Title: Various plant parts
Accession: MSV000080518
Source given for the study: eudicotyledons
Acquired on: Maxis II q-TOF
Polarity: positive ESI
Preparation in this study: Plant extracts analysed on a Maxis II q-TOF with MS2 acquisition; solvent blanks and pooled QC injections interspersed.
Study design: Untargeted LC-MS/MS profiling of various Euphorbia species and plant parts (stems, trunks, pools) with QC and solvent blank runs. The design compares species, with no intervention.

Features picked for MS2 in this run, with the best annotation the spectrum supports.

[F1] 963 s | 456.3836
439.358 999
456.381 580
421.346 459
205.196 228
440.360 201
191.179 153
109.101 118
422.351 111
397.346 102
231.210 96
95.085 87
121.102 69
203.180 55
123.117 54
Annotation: Ion formula C30H50NO2+; adduct and structure open. Confidence 1.00.
Peak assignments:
- m/z 95.085 C7H11+
- m/z 109.101 C8H13+
- m/z 191.179 C14H23+
- m/z 203.180 C15H23+
- m/z 205.196 C15H25+
- m/z 231.210 C17H27+
- m/z 397.346 C28H45O+
- m/z 421.346 C30H45O+
- m/z 439.358 C30H47O2+
- m/z 456.381 precursor

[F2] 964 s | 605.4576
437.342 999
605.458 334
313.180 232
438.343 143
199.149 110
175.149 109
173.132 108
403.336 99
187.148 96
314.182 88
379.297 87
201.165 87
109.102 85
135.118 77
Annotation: Ion formula C40H61O4+; adduct and structure open. Class: Prenol lipids. Confidence 0.99.
Peak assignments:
- m/z 109.102 C8H13+
- m/z 173.132 C13H17+
- m/z 187.148 C14H19+
- m/z 199.149 C15H19+
- m/z 313.180 C20H25O3+
- m/z 403.336 C30H43+
- m/z 437.342 C30H45O2+
- m/z 605.458 precursor

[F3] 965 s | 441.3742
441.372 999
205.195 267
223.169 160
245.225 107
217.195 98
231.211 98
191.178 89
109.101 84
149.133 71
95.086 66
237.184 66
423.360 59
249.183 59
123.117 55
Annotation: Ion formula C30H49O2+; adduct and structure open. Confidence 1.00.
Peak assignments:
- m/z 95.086 C7H11+
- m/z 109.101 C8H13+
- m/z 205.195 C15H25+
- m/z 217.195 C16H25+
- m/z 223.169 C14H23O2+
- m/z 231.211 C17H27+
- m/z 237.184 C15H25O2+
- m/z 245.225 C18H29+
- m/z 423.360 C30H47O+
- m/z 441.372 precursor

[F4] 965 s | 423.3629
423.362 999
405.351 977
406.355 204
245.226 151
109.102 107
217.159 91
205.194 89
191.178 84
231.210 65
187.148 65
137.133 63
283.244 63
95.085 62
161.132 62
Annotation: Ion formula C30H47O+; adduct and structure open. Confidence 1.00.
Peak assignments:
- m/z 95.085 C7H11+
- m/z 109.102 C8H13+
- m/z 137.133 C10H17+
- m/z 187.148 C14H19+
- m/z 205.194 C15H25+
- m/z 217.159 C15H21O+
- m/z 231.210 C17H27+
- m/z 245.226 C18H29+
- m/z 405.351 C30H45+
- m/z 423.362 precursor

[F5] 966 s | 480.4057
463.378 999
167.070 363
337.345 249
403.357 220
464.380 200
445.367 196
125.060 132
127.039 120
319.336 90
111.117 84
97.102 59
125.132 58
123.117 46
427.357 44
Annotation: Ion formula C29H54NO4+; adduct and structure open. Confidence 0.99.
Peak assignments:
- m/z 97.102 C7H13+
- m/z 111.117 C8H15+
- m/z 125.060 C7H9O2+
- m/z 125.132 C9H17+
- m/z 127.039 C6H7O3+
- m/z 167.070 C9H11O3+
- m/z 319.336 C23H43+
- m/z 337.345 C23H45O+
- m/z 403.357 C27H47O2+
- m/z 427.357 C29H47O2+
- m/z 445.367 C29H49O3+
- m/z 463.378 C29H51O4+
